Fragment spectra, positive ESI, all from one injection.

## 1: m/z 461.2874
109.0646[3]
145.1012[3]
239.1791[38] C18H23+
253.1949[3]
257.1895[100] C18H25O+
267.1739[8] C19H23O+
271.2054[6] C19H27O+
285.1843[12] C19H25O2+
303.1948[29] C19H27O3+
Annotation?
The ion is C27H41O6+. Class: Steroids and steroid derivatives. Eluted at 4.3 min.

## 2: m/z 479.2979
109.0647[22] C7H9O+
145.1010[2]
239.1790[28] C18H23+
253.1946[6] C19H25+
257.1894[100] C18H25O+
267.1736[9]
271.2050[16] C19H27O+
285.1842[16] C19H25O2+
303.1948[49] C19H27O3+
461.2900[2]
Which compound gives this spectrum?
C27H43O7+; most likely C27H42O7 as [M+H]+. No structure assigned. Eluted at 4.3 min.

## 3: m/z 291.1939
81.0698[25] C6H9+
95.0853[19] C7H11+
107.0855[17] C8H11+
109.0647[17] C7H9O+
119.0853[21] C9H11+
121.0648[23] C8H9O+
131.0855[18] C10H11+
135.0804[31] C9H11O+
145.1013[18] C11H13+
149.0961[34] C10H13O+
161.0957[20] C11H13O+
177.0067[24]
273.1847[56] C18H25O2+ loss of H2O
291.1946[100] precursor
Which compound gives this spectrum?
The ion is C18H27O3+. Eluted at 4.4 min.

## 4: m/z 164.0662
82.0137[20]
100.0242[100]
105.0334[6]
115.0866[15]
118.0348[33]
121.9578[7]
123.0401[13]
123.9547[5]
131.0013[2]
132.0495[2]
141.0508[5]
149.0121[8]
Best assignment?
Unknown. Eluted at 4.5 min.

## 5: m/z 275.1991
81.0699[12] C6H9+
91.0541[12] C7H7+
93.0698[13] C7H9+
95.0854[15] C7H11+
105.0700[27] C8H9+
119.0854[28] C9H11+
131.0855[14] C10H11+
133.1010[41] C10H13+
145.1008[15] C11H13+
147.1168[34] C11H15+
159.1169[18] C12H15+
161.1331[15] C12H17+
257.1896[12] C18H25O+ loss of H2O
275.2002[100] precursor
What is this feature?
The ion is C18H27O2+. Eluted at 4.4 min.

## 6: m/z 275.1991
81.0700[12] C6H9+
91.0543[15] C7H7+
95.0854[14] C7H11+
105.0697[32] C8H9+
119.0856[32] C9H11+
133.1011[54] C10H13+
145.1009[16] C11H13+
147.1166[44] C11H15+
159.1169[17] C12H15+
161.1322[12] C12H17+
171.0328[22]
189.0431[43]
257.1884[13]
275.2000[100] precursor
Annotation?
The ion is C18H27O2+. Eluted at 4.3 min.

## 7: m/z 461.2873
109.0647[9] C7H9O+
129.0547[3]
145.1011[5] C11H13+
239.1792[35] C18H23+
249.1642[5] C19H21+
257.1895[100] C18H25O+
267.1737[18] C19H23O+
269.1896[3]
271.2049[3]
285.1844[36] C19H25O2+
287.1996[5] C19H27O2+
301.1796[4]
303.1947[30] C19H27O3+
443.2789[3]
Best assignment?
The ion is C27H41O6+. Eluted at 4.4 min.

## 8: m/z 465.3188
109.0647[16] C7H9O+
253.1947[33] C19H25+
271.2052[100] C19H27O+
289.2157[7] C19H29O2+
447.3077[3]
Best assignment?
The ion is C27H45O6+. Eluted at 4.4 min.

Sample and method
Organism or sample type: Equus quagga boehmi
Instrument: Q Exactive
Study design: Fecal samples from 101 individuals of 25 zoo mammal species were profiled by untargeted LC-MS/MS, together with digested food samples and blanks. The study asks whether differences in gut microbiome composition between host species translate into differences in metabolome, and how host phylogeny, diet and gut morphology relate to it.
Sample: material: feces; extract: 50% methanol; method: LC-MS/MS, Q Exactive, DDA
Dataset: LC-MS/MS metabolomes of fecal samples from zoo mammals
Tags: Feces
